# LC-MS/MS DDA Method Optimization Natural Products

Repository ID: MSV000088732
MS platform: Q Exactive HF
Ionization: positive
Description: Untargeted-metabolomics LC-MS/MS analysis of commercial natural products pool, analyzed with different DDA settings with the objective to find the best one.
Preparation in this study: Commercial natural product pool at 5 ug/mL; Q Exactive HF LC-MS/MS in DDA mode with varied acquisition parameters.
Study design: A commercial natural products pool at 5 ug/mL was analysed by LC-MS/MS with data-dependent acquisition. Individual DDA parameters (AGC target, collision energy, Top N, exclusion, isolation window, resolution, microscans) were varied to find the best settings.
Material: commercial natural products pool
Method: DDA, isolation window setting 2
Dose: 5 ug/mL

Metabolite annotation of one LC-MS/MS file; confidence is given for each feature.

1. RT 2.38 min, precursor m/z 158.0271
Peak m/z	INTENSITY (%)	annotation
158.027	100.0	C6H8NO2S+ precursor
153.956	1.5
146.961	2.9
140.016	3.9	C6H6NOS+ (loss of H2O)
135.945	3.2
128.951	6.1
125.003	2.1
112.022	18.4	C5H6NS+ (loss of CH2O2)
106.992	1.5
90.948	1.1
69.053	1.2
68.050	56.8	C4H6N+ (loss of C2H2O2S)
55.935	6.8
Best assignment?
Ion formula C6H8NO2S+; adduct and structure open. May be an in-source fragment.

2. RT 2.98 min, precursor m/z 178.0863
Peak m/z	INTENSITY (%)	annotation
178.086	42.0	C10H12NO2+ precursor
155.976	4.8
154.999	5.3
153.998	11.7
153.956	2.7
146.962	3.9
139.983	5.1
135.945	3.1
132.980	2.2
131.982	5.1
130.982	17.5
128.951	4.2
121.065	4.2	C8H9O+ (loss of C2H3NO)
119.086	2.2
119.069	2.5
119.050	2.2
118.065	100.0	C8H8N+ (loss of C2H4O2)
116.966	4.6
93.122	2.3
91.055	56.3	C7H7+ (loss of C3H5NO2)
88.022	10.8
59.050	2.7
55.935	3.8
Which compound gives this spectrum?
Ion formula C10H12NO2+; adduct and structure open.

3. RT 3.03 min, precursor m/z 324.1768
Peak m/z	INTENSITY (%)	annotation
306.133	5.7
225.955	2.9
205.119	5.8	C8H17N2O4+
200.092	9.0	C9H14NO4+
182.081	5.3	C9H12NO3+
164.111	4.7
163.108	100.0	C6H15N2O3+
162.076	26.1	C6H12NO4+
146.081	4.5	C6H12NO3+
145.097	10.2	C6H13N2O2+
144.065	15.9	C6H10NO3+
130.874	2.8
125.060	4.8	C7H9O2+
115.039	5.9	C5H7O3+
111.044	49.1	C6H7O2+
110.060	3.8
102.055	13.0	C4H8NO2+
85.029	2.8
84.045	5.9	C4H6NO+
74.097	13.8	C4H12N+
68.051	3.0
61.891	2.5
59.050	4.4	C3H7O+
What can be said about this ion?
Ion C12H26N3O7+, likely [M+H]+ of C12H25N3O7; structure open.
Chance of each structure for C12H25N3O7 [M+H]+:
- 4-O-(6-Amino-6-deoxy-glucopyranosyl)-2-deoxy-streptamine, NCC1OC(OC2C(N)CC(N)C(O)C2O)C(O)C(O)C1O, p=30%
- Paromamine, NC1CC(N)C(OC2OC(CO)C(O)C(O)C2N)C(O)C1O, p=23%
- Tobramycin, fragment AB or degraded, NC1CC(N)C(OC2OC(CO)C(O)C(N)C2O)C(O)C1O, p=4%
- other, p=43%

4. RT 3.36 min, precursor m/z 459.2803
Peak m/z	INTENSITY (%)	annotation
303.331	9.1
177.112	7.4	C8H17O4+ (piece *CCOCCOCCOCCO)
133.086	42.4	C6H13O3+ (piece *CCOCCOCCO)
89.060	100.0	C4H9O2+ (piece *CCOCCO)
87.045	5.7	C4H7O2+
79.113	3.6
74.097	6.5
Which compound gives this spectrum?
C20H42O11, seen as [M+H]+; assigned to decaethylene glycol, OCCOCCOCCOCCOCCOCCOCCOCCOCCOCCO.
Chance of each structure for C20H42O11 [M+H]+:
- decaethylene glycol, OCCOCCOCCOCCOCCOCCOCCOCCOCCOCCO, p=90%
- other, p=10%

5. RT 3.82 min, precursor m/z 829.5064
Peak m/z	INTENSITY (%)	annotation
540.319	2.3
219.252	6.7
175.115	3.9
174.113	100.0	C8H16NO3+
160.097	19.5	C7H14NO3+
156.102	10.5	C8H14NO2+
145.086	23.4	C7H13O3+
142.123	44.8	C8H16NO+
142.087	2.6
132.102	4.6	C6H14NO2+
128.107	14.0	C7H14NO+
127.076	11.6	C7H11O2+
118.086	2.3
116.071	8.7	C5H10NO2+
115.099	2.8
114.091	4.3	C6H12NO+
102.056	2.2
101.084	2.4
101.060	57.3	C5H9O2+
100.076	3.5
98.097	14.0	C6H12N+
97.065	2.6
88.076	16.4	C4H10NO+
87.045	3.2
85.029	2.3
84.081	4.7	C5H10N+
83.050	39.0	C5H7O+
58.066	4.0
Which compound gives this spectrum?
Ion formula C42H73N2O14+; adduct and structure open.

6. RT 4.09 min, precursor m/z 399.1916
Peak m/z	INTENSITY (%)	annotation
399.191	55.2	C22H27N2O5+ precursor
339.170	14.9	C20H23N2O3+ (loss of C2H4O2)
297.122	6.0
283.108	38.0	C16H15N2O3+
279.114	4.5	C17H15N2O2+
269.092	5.5	C15H13N2O3+
256.118	4.8
255.113	24.0	C15H15N2O2+
251.084	5.0
237.102	8.8	C15H13N2O+
229.097	27.9	C13H13N2O2+
228.102	6.3	C14H14NO2+
225.102	11.5	C14H13N2O+
224.095	24.5	C14H12N2O+•
223.087	10.2	C14H11N2O+
215.082	7.7	C12H11N2O2+
214.084	3.9
209.108	3.6
196.076	7.4	C13H10NO+
169.077	4.4	C11H9N2+
168.081	4.3	C12H10N+
145.084	7.1
144.081	100.0	C10H10N+
139.075	7.4	C8H11O2+
82.962	4.6
74.097	16.9	C4H12N+
57.034	10.7	C3H5O+
Annotation?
Ion C22H27N2O5+, likely [M+H]+ of C22H26N2O5; structure open. Likely class: Indoles and derivatives.

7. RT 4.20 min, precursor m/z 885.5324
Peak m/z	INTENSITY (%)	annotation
587.883	3.1
582.321	2.8
400.037	2.6
175.117	3.9
174.113	100.0	C8H16NO3+
156.102	7.7	C8H14NO2+
153.189	2.8
145.086	13.7	C7H13O3+
142.123	22.1	C8H16NO+
132.102	7.5	C6H14NO2+
127.075	7.3	C7H11O2+
121.850	2.4
116.071	8.4	C5H10NO2+
115.100	3.6
114.091	5.7	C6H12NO+
101.060	42.7	C5H9O2+
100.076	5.3	C5H10NO+
98.097	15.4	C6H12N+
88.076	19.3	C4H10NO+
87.045	4.5	C4H7O2+
85.029	4.1	C4H5O2+
84.081	4.4	C5H10N+
83.050	34.0	C5H7O+
Identity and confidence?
Ion C45H77N2O15+, likely [M+H]+ of C45H76N2O15; structure open.
Chance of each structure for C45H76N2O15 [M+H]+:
- spiramycin II, COC1C(OC(C)=O)CC(=O)OC(C)CC=CC=CC(OC2CCC(N(C)C)C(C)O2)C(C)CC(CC=O)C1OC1OC(C)C(OC2CC(C)(O)C(O)C(C)O2)C(N(C)C)C1O, p=50%
- COC1C(O)CC(=O)OC(C)CC=CC=CC(OC2CCC(N(C)C)C(C)O2)C(C)CC(CC=O)C1OC1OC(C)C(OC2CC(C)(O)C(O)C(C)O2)C(N(C)C)C1OC(C)=O, p=8%
- other, p=42%

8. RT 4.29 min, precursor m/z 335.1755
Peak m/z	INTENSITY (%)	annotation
335.177	5.4	C21H23N2O2+ precursor
229.106	6.4
228.102	100.0	C14H14NO2+
228.075	2.6
214.086	6.9	C13H12NO2+
197.079	3.1
196.076	41.5	C13H10NO+
169.084	6.8
168.081	98.4	C12H10N+
144.081	2.3	C10H10N+
Best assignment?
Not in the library, but it fragments like Lochnericine (CCC12CC(C(=O)OC)=C3Nc4ccccc4C34CCN(CC3OC31)C42) offset by -18.0106 = -H2O. That gives C21H23N2O2+. Probably water lost: an anhydro form, or an in-source dehydration ion of the same compound; the site is not known.

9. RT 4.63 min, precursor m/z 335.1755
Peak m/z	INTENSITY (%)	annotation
335.176	43.5	C21H23N2O2+ precursor
303.149	20.5	C20H19N2O+ (loss of CH4O)
275.154	8.2	C19H19N2+ (loss of C2H4O2)
229.109	43.6
228.102	100.0	C14H14NO2+
218.824	9.5
218.803	3.3
215.094	2.6
214.086	63.1	C13H12NO2+
198.090	5.3
197.084	17.8
196.076	35.4	C13H10NO+
182.061	3.5
170.097	25.8	C12H12N+
169.087	9.6
168.081	92.7	C12H10N+
154.065	5.3	C11H8N+
135.105	3.1
134.097	3.5	C9H12N+
122.097	6.8
121.089	22.1
118.040	2.4
112.957	2.3
110.097	3.4
108.081	10.2	C7H10N+
107.073	5.1
93.070	4.3
74.097	3.7
Which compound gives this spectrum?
Level 3: related to the [M+H]+ ion of Lochnericine, CCC12CC(C(=O)OC)=C3Nc4ccccc4C34CCN(CC3OC31)C42, with -H2O (-18.0106 Da). Ion formula C21H23N2O2+. The scaffold is a hypothesis.

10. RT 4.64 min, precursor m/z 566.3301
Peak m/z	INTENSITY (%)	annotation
566.330	100.0	C28H49NNaO9+ precursor
548.320	2.4	C28H47NNaO8+ (loss of H2O)
521.270	1.6
506.309	2.9	C26H45NNaO7+ (loss of C2H4O2)
488.303	0.5
435.240	0.6
417.226	0.6	C22H34NaO6+
393.225	4.3	C20H34NaO6+
376.217	1.6
375.265	0.7
375.214	12.0	C20H32NaO5+
319.189	0.8	C17H28NaO4+
315.195	1.1
220.078	1.0
211.095	0.6	C9H16NaO4+
174.113	1.9	C8H16NO3+
156.102	0.7	C8H14NO2+
154.084	1.1	C6H13NNaO2+
132.103	1.0	C6H14NO2+
116.071	0.8	C5H10NO2+
98.097	0.7	C6H12N+
88.076	2.1	C4H10NO+
63.036	0.7
62.928	0.9
62.924	4.2
What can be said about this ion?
Ion C28H49NNaO9+, likely [M+Na]+ of C28H49NO9; structure open.

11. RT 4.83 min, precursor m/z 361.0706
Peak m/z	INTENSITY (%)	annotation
361.071	86.7	C21H13O6+ precursor
347.050	11.5
346.047	100.0
343.061	2.3
333.076	6.0	C20H13O5+ (loss of CO)
287.071	2.2
145.029	4.1	C9H5O2+
135.044	4.4
131.049	2.0
121.065	2.0
Identity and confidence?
Ion formula C21H13O6+; adduct and structure open. May be an in-source fragment.

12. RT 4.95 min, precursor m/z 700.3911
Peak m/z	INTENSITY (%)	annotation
174.113	100.0	C8H16NO3+
156.102	7.6	C8H14NO2+
145.086	9.2	C7H13O3+
132.102	8.1	C6H14NO2+
127.075	10.6	C7H11O2+
116.070	6.7	C5H10NO2+
101.060	39.7	C5H9O2+
100.076	18.2	C5H10NO+
98.097	8.0	C6H12N+
88.076	20.4	C4H10NO+
83.050	28.6	C5H7O+
74.097	7.8	C4H12N+
63.054	5.1
Annotation?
Ion formula C35H58NO13+; adduct and structure open. Likely class: Organooxygen compounds.

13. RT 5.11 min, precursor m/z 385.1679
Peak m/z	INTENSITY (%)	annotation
349.191	19.0	C22H25N2O2+ (loss of HCl)
303.340	3.7
242.094	8.3	C12H17ClNO2+
218.888	11.5
186.111	5.2
185.108	100.0	C12H13N2+
184.100	7.6
165.091	14.3	C10H13O2+
158.097	4.8	C11H12N+
157.084	4.9
156.081	69.1	C11H10N+
144.080	4.9	C10H10N+
93.070	27.7	C7H9+
74.097	4.0	C4H12N+
64.950	3.1
Best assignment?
Tentative composition C22H26ClN2O2+.

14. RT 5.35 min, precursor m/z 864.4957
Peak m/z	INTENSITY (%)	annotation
810.914	6.3
540.316	6.9
510.363	6.1
174.113	100.0	C8H16NO3+
170.073	7.2
156.102	11.1	C8H14NO2+
153.174	7.4
145.086	21.8	C7H13O3+
132.102	9.9	C6H14NO2+
127.075	9.0	C7H11O2+
101.060	53.0	C5H9O2+
98.097	8.0	C6H12N+
88.076	22.6	C4H10NO+
87.973	6.2
83.050	29.4	C5H7O+
Annotation?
Ion C42H74NO17+, likely [M+H]+ of C42H73NO17; structure open.

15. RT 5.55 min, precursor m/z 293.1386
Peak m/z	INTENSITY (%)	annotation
293.138	12.9	C16H21O5+ precursor
251.130	4.6
247.133	9.0	C15H19O3+ (loss of CH2O2)
233.117	8.4	C14H17O3+ (loss of C2H4O2)
229.122	15.5	C15H17O2+ (loss of CH2O2 + H2O)
205.123	10.1	C13H17O2+ (loss of C3H4O3)
201.128	7.1	C14H17O+ (loss of C2H4O4)
183.116	6.2
159.118	10.7	C12H15+
153.091	100.0	C9H13O2+
149.023	10.2	C8H5O3+
141.070	29.8	C11H9+
135.081	41.3	C9H11O+
125.096	13.6	C8H13O+
109.102	10.4	C8H13+
107.086	43.2	C8H11+
105.070	6.3	C8H9+
101.060	7.4	C5H9O2+
93.071	7.6	C7H9+
74.097	8.4
Identity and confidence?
Ion C16H21O5+, likely [M+H]+ of C16H20O5; structure open.

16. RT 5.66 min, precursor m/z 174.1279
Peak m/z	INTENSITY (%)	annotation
174.128	100.0	C12H16N+ precursor
159.104	4.9
158.096	2.5	C11H12N+ (loss of CH4)
152.002	2.2
151.941	3.2
148.977	3.2
147.117	16.7	C11H15+ (loss of HCN)
147.081	3.3
147.055	2.8
146.109	3.7
146.080	2.8
146.059	3.8
145.101	10.0	C11H13+ (loss of CH3N)
145.089	3.9
145.076	5.4
144.081	3.3	C10H10N+ (loss of C2H6)
133.101	56.8	C10H13+ (loss of C2H3N)
132.081	23.0	C9H10N+ (loss of C3H6)
131.086	10.6	C10H11+ (loss of C2H5N)
129.953	2.2
129.070	5.1	C10H9+ (loss of C2H7N)
128.987	4.3
128.950	2.8
119.086	52.6	C9H11+ (loss of C3H5N)
118.065	6.9	C8H8N+ (loss of C4H8)
117.069	3.1	C9H9+ (loss of C3H7N)
107.086	5.9	C8H11+ (loss of C4H5N)
105.935	3.6
105.070	23.1	C8H9+ (loss of C4H7N)
95.086	5.2	C7H11+ (loss of C5H5N)
93.070	6.0	C7H9+ (loss of C5H7N)
91.055	6.2	C7H7+ (loss of C5H9N)
81.070	6.7	C6H9+ (loss of C6H7N)
69.070	5.4	C5H9+
55.935	2.2
55.055	3.0	C4H7+
Identity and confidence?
Ion formula C12H16N+; adduct and structure open.

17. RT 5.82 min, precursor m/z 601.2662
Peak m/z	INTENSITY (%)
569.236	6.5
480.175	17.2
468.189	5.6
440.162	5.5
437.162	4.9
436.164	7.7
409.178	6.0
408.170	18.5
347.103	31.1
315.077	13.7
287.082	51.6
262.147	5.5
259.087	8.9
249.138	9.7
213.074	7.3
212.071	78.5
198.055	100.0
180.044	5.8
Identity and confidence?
No annotation.

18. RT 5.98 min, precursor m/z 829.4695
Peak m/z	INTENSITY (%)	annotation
760.286	3.8
653.206	4.1
368.309	5.1
366.329	4.6
215.128	8.9	C11H19O4+
174.113	53.4	C8H16NO3+
156.102	4.3	C8H14NO2+
132.102	5.3	C6H14NO2+
127.075	8.6	C7H11O2+
109.065	100.0	C7H9O+
98.096	5.3	C6H12N+
88.076	9.3	C4H10NO+
83.050	30.3	C5H7O+
81.070	4.4	C6H9+
71.050	10.6	C4H7O+
What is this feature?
Ion formula C41H69N2O15+; adduct and structure open.
